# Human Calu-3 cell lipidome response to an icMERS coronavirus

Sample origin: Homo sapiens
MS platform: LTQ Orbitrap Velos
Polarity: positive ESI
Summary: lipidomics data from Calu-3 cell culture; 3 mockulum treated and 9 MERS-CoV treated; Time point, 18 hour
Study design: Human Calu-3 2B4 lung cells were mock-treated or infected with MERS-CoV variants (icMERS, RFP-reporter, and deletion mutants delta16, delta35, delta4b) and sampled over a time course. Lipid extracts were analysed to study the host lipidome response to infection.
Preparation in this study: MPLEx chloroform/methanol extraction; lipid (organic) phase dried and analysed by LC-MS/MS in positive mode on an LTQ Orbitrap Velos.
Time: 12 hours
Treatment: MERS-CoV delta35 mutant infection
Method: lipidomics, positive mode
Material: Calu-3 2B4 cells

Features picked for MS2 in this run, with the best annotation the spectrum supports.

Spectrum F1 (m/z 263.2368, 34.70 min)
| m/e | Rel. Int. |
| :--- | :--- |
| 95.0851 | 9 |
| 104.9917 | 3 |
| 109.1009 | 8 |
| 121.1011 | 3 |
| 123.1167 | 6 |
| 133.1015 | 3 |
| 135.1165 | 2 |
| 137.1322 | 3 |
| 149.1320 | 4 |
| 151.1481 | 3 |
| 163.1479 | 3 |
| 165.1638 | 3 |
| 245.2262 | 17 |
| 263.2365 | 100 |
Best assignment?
Composition C18H31O+; not identified further.
Assigned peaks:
- 95.0851: C7H11+
- 109.1009: C8H13+
- 121.1011: C9H13+
- 123.1167: C9H15+
- 133.1015: C10H13+
- 135.1165: C10H15+
- 137.1322: C10H17+
- 149.1320: C11H17+
- 151.1481: C11H19+
- 163.1479: C12H19+
- 165.1638: C12H21+
- 245.2262: C18H29+
- 263.2365: C18H31O+ precursor

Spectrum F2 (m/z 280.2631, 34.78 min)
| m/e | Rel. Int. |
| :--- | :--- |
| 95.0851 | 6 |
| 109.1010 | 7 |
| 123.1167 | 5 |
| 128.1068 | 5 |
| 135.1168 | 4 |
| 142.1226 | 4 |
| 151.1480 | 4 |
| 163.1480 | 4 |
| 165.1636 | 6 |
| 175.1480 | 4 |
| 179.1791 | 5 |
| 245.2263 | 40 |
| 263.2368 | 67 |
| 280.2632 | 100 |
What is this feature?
Composition C18H34NO+; not identified further.
Assigned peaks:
- 95.0851: C7H11+
- 109.1010: C8H13+
- 123.1167: C9H15+
- 128.1068: C7H14NO+
- 135.1168: C10H15+
- 142.1226: C8H16NO+
- 151.1480: C11H19+
- 163.1480: C12H19+
- 165.1636: C12H21+
- 179.1791: C13H23+
- 245.2263: C18H29+
- 263.2368: C18H31O+
- 280.2632: C18H34NO+ precursor

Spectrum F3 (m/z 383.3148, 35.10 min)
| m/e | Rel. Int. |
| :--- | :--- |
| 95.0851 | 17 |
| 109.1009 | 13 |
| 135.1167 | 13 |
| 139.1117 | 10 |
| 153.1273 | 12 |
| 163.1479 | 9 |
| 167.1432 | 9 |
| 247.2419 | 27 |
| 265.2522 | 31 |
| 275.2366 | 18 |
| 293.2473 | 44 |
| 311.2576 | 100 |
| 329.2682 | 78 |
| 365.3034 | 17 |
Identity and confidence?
Composition C23H43O4+; not identified further.
Assigned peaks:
- 95.0851: C7H11+
- 109.1009: C8H13+
- 135.1167: C10H15+
- 139.1117: C9H15O+
- 153.1273: C10H17O+
- 163.1479: C12H19+
- 167.1432: C11H19O+
- 247.2419: C18H31+
- 265.2522: C18H33O+
- 293.2473: C19H33O2+
- 311.2576: C19H35O3+
- 329.2682: C19H37O4+
- 365.3034: C23H41O3+

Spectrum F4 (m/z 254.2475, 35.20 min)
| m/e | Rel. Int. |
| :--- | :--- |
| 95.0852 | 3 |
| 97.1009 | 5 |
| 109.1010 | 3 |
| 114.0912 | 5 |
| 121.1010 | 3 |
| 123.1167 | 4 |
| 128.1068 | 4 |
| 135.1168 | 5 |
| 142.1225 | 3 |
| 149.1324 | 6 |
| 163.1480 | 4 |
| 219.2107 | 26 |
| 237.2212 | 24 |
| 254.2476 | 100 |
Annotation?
Ion C16H32NO+, likely [M+H]+ of C16H31NO; structure open.
Assigned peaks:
- 95.0852: C7H11+
- 97.1009: C7H13+
- 109.1010: C8H13+
- 114.0912: C6H12NO+
- 121.1010: C9H13+
- 123.1167: C9H15+
- 128.1068: C7H14NO+
- 135.1168: C10H15+
- 142.1225: C8H16NO+
- 219.2107: C16H27+
- 237.2212: C16H29O+
- 254.2476: C16H32NO+ precursor

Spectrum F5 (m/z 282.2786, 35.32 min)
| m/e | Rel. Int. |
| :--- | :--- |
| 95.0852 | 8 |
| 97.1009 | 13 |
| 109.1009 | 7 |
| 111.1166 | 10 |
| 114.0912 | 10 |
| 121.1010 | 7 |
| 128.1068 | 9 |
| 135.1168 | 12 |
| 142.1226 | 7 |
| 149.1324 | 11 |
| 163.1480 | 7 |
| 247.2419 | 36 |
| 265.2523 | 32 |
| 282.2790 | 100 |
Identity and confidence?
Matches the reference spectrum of FA 18:1 amide: C18H35NO, ion [M+H]+. Double-bond position and branching are not determined.
Assigned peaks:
- 95.0852: C7H11+
- 97.1009: C7H13+
- 109.1009: C8H13+
- 111.1166: C8H15+
- 114.0912: C6H12NO+
- 121.1010: C9H13+
- 128.1068: C7H14NO+
- 135.1168: C10H15+
- 142.1226: C8H16NO+
- 149.1324: C11H17+
- 247.2419: C18H31+
- 265.2523: C18H33O+
- 282.2790: C18H36NO+ precursor

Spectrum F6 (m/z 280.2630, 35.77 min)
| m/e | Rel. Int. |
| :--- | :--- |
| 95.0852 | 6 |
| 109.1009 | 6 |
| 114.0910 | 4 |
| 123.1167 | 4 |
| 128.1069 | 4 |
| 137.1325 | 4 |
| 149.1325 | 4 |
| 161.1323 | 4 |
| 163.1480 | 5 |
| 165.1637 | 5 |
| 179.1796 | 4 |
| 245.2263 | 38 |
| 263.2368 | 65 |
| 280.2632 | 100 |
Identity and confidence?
Composition C18H34NO+; not identified further.
Assigned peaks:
- 95.0852: C7H11+
- 109.1009: C8H13+
- 114.0910: C6H12NO+
- 123.1167: C9H15+
- 128.1069: C7H14NO+
- 137.1325: C10H17+
- 149.1325: C11H17+
- 163.1480: C12H19+
- 165.1637: C12H21+
- 179.1796: C13H23+
- 245.2263: C18H29+
- 263.2368: C18H31O+
- 280.2632: C18H34NO+ precursor

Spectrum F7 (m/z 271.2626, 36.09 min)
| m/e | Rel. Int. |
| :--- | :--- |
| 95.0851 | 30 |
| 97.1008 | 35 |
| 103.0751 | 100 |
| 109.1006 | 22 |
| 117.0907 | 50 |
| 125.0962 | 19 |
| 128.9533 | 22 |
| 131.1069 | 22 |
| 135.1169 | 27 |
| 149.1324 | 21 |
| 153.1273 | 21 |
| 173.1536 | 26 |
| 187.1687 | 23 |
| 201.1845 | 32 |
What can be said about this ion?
Tentative: Methyl hexadecanoate (C17H34O2, [M+H]+), CCCCCCCCCCCCCCCC(=O)OC, or a close isomer. Shorthand FA 16:0 methyl ester. Chain isomers are possible.
Assigned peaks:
- 95.0851: C7H11+
- 97.1008: C7H13+
- 103.0751: C5H11O2+
- 109.1006: C8H13+
- 117.0907: C6H13O2+
- 125.0962: C8H13O+
- 131.1069: C7H15O2+
- 135.1169: C10H15+
- 149.1324: C11H17+
- 173.1536: C10H21O2+
- 187.1687: C11H23O2+
- 201.1845: C12H25O2+

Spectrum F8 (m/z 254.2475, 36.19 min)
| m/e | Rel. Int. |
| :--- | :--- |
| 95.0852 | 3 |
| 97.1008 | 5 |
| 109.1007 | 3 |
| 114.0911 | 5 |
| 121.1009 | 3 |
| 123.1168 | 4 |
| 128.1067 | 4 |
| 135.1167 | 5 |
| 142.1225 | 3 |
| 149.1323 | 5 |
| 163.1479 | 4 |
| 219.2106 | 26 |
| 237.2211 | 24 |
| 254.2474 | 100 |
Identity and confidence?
Ion C16H32NO+, likely [M+H]+ of C16H31NO; structure open.
Assigned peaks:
- 95.0852: C7H11+
- 97.1008: C7H13+
- 109.1007: C8H13+
- 114.0911: C6H12NO+
- 121.1009: C9H13+
- 123.1168: C9H15+
- 128.1067: C7H14NO+
- 135.1167: C10H15+
- 142.1225: C8H16NO+
- 219.2106: C16H27+
- 237.2211: C16H29O+
- 254.2474: C16H32NO+ precursor

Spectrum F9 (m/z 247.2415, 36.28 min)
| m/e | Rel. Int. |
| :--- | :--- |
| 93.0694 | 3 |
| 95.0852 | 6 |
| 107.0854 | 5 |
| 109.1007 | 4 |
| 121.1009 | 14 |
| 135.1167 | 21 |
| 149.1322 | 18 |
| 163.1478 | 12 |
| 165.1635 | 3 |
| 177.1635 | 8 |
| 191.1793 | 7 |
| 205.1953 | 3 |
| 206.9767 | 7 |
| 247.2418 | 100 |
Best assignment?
Composition C18H31+; not identified further.
Assigned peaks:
- 93.0694: C7H9+
- 95.0852: C7H11+
- 107.0854: C8H11+
- 109.1007: C8H13+
- 121.1009: C9H13+
- 135.1167: C10H15+
- 149.1322: C11H17+
- 163.1478: C12H19+
- 165.1635: C12H21+
- 177.1635: C13H21+
- 191.1793: C14H23+
- 205.1953: C15H25+
- 247.2418: C18H31+ precursor

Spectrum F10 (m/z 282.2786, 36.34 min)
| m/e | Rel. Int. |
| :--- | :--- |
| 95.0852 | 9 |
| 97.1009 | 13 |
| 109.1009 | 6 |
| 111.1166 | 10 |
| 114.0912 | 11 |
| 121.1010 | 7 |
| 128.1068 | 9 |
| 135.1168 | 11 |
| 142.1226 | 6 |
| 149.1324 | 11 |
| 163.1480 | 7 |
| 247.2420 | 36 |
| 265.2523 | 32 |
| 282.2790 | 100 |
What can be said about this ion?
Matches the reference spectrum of FA 18:1 amide: C18H35NO, ion [M+H]+.
Assigned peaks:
- 95.0852: C7H11+
- 97.1009: C7H13+
- 109.1009: C8H13+
- 111.1166: C8H15+
- 114.0912: C6H12NO+
- 121.1010: C9H13+
- 128.1068: C7H14NO+
- 135.1168: C10H15+
- 142.1226: C8H16NO+
- 149.1324: C11H17+
- 247.2420: C18H31+
- 265.2523: C18H33O+
- 282.2790: C18H36NO+ precursor

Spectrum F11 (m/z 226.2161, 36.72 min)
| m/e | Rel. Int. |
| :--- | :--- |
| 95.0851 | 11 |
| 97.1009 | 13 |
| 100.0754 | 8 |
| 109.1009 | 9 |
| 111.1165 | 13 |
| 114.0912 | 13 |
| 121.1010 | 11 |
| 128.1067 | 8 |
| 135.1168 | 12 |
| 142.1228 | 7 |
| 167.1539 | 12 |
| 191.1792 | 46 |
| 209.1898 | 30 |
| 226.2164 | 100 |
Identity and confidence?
Composition C14H28NO+; not identified further. Class: Fatty Acyls.
Assigned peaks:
- 95.0851: C7H11+
- 97.1009: C7H13+
- 100.0754: C5H10NO+
- 109.1009: C8H13+
- 111.1165: C8H15+
- 114.0912: C6H12NO+
- 121.1010: C9H13+
- 128.1067: C7H14NO+
- 142.1228: C8H16NO+
- 191.1792: C14H23+
- 209.1898: C14H25O+
- 226.2164: C14H28NO+ precursor

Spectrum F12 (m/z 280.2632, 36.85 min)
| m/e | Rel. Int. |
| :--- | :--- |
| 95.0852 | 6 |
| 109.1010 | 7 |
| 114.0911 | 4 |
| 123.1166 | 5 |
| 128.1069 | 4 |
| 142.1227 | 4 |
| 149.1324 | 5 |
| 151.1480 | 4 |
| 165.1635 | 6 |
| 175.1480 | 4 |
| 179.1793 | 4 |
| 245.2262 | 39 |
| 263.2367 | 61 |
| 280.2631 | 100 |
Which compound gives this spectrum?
Composition C18H34NO+; not identified further.
Assigned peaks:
- 95.0852: C7H11+
- 109.1010: C8H13+
- 114.0911: C6H12NO+
- 123.1166: C9H15+
- 128.1069: C7H14NO+
- 142.1227: C8H16NO+
- 149.1324: C11H17+
- 151.1480: C11H19+
- 165.1635: C12H21+
- 179.1793: C13H23+
- 245.2262: C18H29+
- 263.2367: C18H31O+
- 280.2631: C18H34NO+ precursor
